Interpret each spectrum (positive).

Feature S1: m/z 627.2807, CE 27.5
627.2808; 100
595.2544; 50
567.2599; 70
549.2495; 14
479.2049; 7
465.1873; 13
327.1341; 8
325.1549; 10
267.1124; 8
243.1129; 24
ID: Ion C35H39N4O7+, likely [M+H]+ of C35H38N4O7; structure open. Likely class: Tetrapyrroles and derivatives.
Peak formulas, by exact mass: 627.2808 precursor | 595.2544 C34H35N4O6+ (CH4O lost) | 567.2599 C33H35N4O5+ (C2H4O2 lost) | 549.2495 C33H33N4O4+ (C2H6O3 lost) | 327.1341 C18H19N2O4+ | 325.1549 C19H21N2O3+ | 267.1124 C16H15N2O2+ | 243.1129 C14H15N2O2+
Structure candidates for C35H38N4O7 [M+H]+, most likely first: C=CC1=C(C)C(=CC2=NC(=C3c4[nH]c(Cc5[nH]c(C=O)c(C)c5CC)c(C)c4C(=O)C3C(=O)OC)C(CCC(=O)O)C2C)NC1=O 0.11 | not listed 0.89

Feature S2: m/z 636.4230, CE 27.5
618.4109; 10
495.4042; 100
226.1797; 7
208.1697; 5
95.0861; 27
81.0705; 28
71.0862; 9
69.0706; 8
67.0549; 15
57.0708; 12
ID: Ion formula C32H63NO9P+; adduct and structure open. Likely class: Glycerophospholipids.
Peak formulas, by exact mass: 495.4042 C30H55O5+ | 226.1797 C13H24NO2+ | 208.1697 C13H22NO+ | 95.0861 C7H11+ | 81.0705 C6H9+ | 71.0862 C5H11+ | 69.0706 C5H9+ | 67.0549 C5H7+ | 57.0708 C4H9+

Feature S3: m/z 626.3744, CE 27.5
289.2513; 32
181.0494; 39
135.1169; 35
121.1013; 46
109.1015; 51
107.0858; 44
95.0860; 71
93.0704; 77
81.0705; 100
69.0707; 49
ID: Ion formula C29H56NO13+; adduct and structure open.
Peak formulas, by exact mass: 181.0494 C9H9O4+ | 135.1169 C10H15+ | 121.1013 C9H13+ | 109.1015 C8H13+ | 107.0858 C8H11+ | 95.0860 C7H11+ | 93.0704 C7H9+ | 81.0705 C6H9+ | 69.0707 C5H9+

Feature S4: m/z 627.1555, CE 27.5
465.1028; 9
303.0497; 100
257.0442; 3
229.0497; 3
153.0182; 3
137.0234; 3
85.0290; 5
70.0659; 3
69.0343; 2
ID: Quercetin 3-O-sophoroside, O=c1c(OC2OC(CO)C(O)C(O)C2OC2OC(CO)C(O)C(O)C2O)c(-c2ccc(O)c(O)c2)oc2cc(O)cc(O)c12 or a close isomer (C27H30O17, [M+H]+). Likely class: Flavonoids.
Peak formulas, by exact mass: 465.1028 C21H21O12+ | 303.0497 C15H11O7+ | 85.0290 C4H5O2+
Structure candidates for C27H30O17 [M+H]+, most likely first: q-Gal-glu, O=c1c(OC2OC(CO)C(O)C(O)C2O)c(-c2ccc(O)c(O)c2)oc2cc(OC3OC(CO)C(O)C(O)C3O)cc(O)c12 0.24 | Quercetin 3-gentiobioside, O=c1c(OC2OC(COC3OC(CO)C(O)C(O)C3O)C(O)C(O)C2O)c(-c2ccc(O)c(O)c2)oc2cc(O)cc(O)c12 0.07 | Quercetin 3-O-sophoroside, O=c1c(OC2OC(CO)C(O)C(O)C2OC2OC(CO)C(O)C(O)C2O)c(-c2ccc(O)c(O)c2)oc2cc(O)cc(O)c12 0.07 | Quercetin-3,4'-O-di-beta-glucoside, O=c1c(OC2OC(CO)C(O)C(O)C2O)c(-c2ccc(OC3OC(CO)C(O)C(O)C3O)c(O)c2)oc2cc(O)cc(O)c12 0.04 | Quercetin 3-beta-laminaribioside, O=c1c(OC2OC(CO)C(O)C(OC3OC(CO)C(O)C(O)C3O)C2O)c(-c2ccc(O)c(O)c2)oc2cc(O)cc(O)c12 0.04 | not listed 0.54

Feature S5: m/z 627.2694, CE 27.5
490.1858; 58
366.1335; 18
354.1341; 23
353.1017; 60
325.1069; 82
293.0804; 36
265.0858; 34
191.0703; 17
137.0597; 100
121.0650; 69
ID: Ion C36H39N2O8+, likely [M+H]+ of C36H38N2O8; structure open.
Peak formulas, by exact mass: 490.1858 C28H28NO7+ | 366.1335 C21H20NO5+ | 354.1341 C20H20NO5+ | 353.1017 C20H17O6+ | 325.1069 C19H17O5+ | 293.0804 C18H13O4+ | 265.0858 C17H13O3+ | 191.0703 C11H11O3+ | 137.0597 C8H9O2+ | 121.0650 C8H9O+
Structure candidates for C36H38N2O8 [M+H]+, most likely first: COc1cc(C=C(C(=O)NCCc2ccc(O)cc2)C(Cc2ccc(O)c(OC)c2)C(=O)NCCc2ccc(O)cc2)ccc1O (in silico) 0.12 | COc1cc(C2c3cc(O)c(OC)cc3CC(C(=O)NCCc3ccc(O)cc3)C2C(=O)NCCc2ccc(O)cc2)ccc1O (in silico) 0.03 | not listed 0.85

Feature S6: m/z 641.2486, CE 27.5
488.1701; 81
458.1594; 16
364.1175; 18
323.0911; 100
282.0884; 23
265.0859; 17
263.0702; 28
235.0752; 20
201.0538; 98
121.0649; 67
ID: Ion C36H37N2O9+, likely [M+H]+ of C36H36N2O9; structure open.
Peak formulas, by exact mass: 488.1701 C28H26NO7+ | 458.1594 C27H24NO6+ | 364.1175 C21H18NO5+ | 323.0911 C19H15O5+ | 282.0884 C17H14O4+• | 265.0859 C17H13O3+ | 263.0702 C17H11O3+ | 235.0752 C16H11O2+ | 121.0649 C8H9O+

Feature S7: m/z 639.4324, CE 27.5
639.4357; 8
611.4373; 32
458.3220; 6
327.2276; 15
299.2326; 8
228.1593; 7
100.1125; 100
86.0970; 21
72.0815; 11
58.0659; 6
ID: Ion C33H59N4O8+, likely [M+H]+ of C33H58N4O8; structure open. Likely class: Peptidomimetics.
Peak formulas, by exact mass: 639.4357 precursor | 611.4373 C32H59N4O7+ (CO lost) | 458.3220 C23H44N3O6+ | 327.2276 C17H31N2O4+ | 299.2326 C16H31N2O3+ | 228.1593 C12H22NO3+ | 100.1125 C6H14N+ | 86.0970 C5H12N+ | 72.0815 C4H10N+ | 58.0659 C3H8N+
Structure candidates for C33H58N4O8 [M+H]+, most likely first: Sporidesmolide-I, CC(C)CC1N=C(O)C(C(C)C)N=C(O)C(C(C)C)OC(=O)C(CC(C)C)N(C)C(=O)C(C(C)C)N=C(O)C(C(C)C)OC1=O 0.30 | CC(C)CC1NC(=O)C(C(C)C)NC(=O)CC(C)COC(=O)C(CC(C)C)N(C)C(=O)C(C(C)C)NC(=O)C(C(C)C)OC1=O 0.15 | not listed 0.55

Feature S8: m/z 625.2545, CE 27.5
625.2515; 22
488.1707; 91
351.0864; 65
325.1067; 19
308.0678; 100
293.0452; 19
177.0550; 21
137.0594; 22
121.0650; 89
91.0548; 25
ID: Ion C36H37N2O8+, likely [M+H]+ of C36H36N2O8; structure open.
Peak formulas, by exact mass: 625.2515 precursor | 488.1707 C28H26NO7+ | 351.0864 C20H15O6+ | 325.1067 C19H17O5+ | 308.0678 C18H12O5+• | 293.0452 C17H9O5+ | 177.0550 C10H9O3+ | 137.0594 C8H9O2+ | 121.0650 C8H9O+ | 91.0548 C7H7+
Structure candidates for C36H36N2O8 [M+H]+, most likely first: COc1cc(C=C(Oc2ccc(C=CC(=O)NCCc3ccc(O)cc3)cc2OC)C(=O)NCCc2ccc(O)cc2)ccc1O 0.19 | COc1ccc(C=C(Oc2ccc(C=CC(=O)NCCc3ccc(O)cc3)cc2OC)C(=O)NCCc2ccc(O)cc2)cc1O 0.08 | Grossamide or its isomer, COc1cc(C2Oc3c(OC)cc(C=CC(=O)NCCc4ccc(O)cc4)cc3C2C(=O)NCCc2ccc(O)cc2)ccc1O 0.07 | not listed 0.66

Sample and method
Study organism: Portulaca oleracea
Acquired on: Q Exactive
Data set: Reference metabolome of Portulaca oleracea, several tissues, redundant spectra removed
